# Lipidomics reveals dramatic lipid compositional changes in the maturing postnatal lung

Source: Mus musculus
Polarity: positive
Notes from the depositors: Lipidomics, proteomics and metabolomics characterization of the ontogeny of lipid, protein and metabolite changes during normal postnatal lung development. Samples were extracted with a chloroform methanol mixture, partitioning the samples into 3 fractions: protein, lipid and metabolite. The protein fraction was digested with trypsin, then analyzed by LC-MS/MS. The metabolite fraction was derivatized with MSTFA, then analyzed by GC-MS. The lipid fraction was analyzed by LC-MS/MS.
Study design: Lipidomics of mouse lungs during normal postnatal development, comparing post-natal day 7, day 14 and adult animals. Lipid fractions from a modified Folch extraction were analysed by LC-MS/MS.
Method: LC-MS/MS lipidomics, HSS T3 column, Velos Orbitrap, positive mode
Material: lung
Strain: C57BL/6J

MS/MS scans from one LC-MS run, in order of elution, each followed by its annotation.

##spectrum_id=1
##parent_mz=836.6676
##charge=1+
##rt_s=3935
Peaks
* 91.054 (14) C7H7+
* 93.069 (13) C7H9+
* 95.085 (31) C7H11+
* 119.085 (12) C9H11+
* 121.100 (13) C9H13+
* 131.084 (12) C10H11+
* 133.100 (12) C10H13+
* 155.142 (16) C10H19O+
* 184.072 (100)
* 491.406 (65) C31H55O4+
* 539.406 (16) C35H55O4+
* 647.498 (12) C43H67O4+
* 653.599 (61) C48H77+
* 777.591 (19)
Assignment: triacylglycerol; TG 50:8; C53H86O6; [M+NH4]+.

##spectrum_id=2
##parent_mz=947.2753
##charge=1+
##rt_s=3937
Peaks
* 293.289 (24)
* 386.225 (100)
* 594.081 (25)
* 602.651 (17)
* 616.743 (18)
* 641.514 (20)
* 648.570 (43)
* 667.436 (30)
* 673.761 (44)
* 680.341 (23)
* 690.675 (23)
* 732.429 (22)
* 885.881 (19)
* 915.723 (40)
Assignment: Not annotated.

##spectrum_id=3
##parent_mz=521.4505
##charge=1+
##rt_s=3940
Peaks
* 93.069 (8) C7H9+
* 95.085 (73) C7H11+
* 97.101 (25) C7H13+
* 109.100 (54) C8H13+
* 111.116 (9) C8H15+
* 121.100 (26) C9H13+
* 123.116 (19) C9H15+
* 135.116 (24) C10H15+
* 149.131 (10) C11H17+
* 165.162 (10) C12H21+
* 183.173 (20) C12H23O+
* 247.240 (8) C18H31+
* 265.250 (14) C18H33O+
* 521.451 (100) C33H61O4+ (precursor)
Assignment: C33H61O4+; most likely C33H62O5 as [M+H-H2O]+. No structure assigned. Class: Glycerolipids.
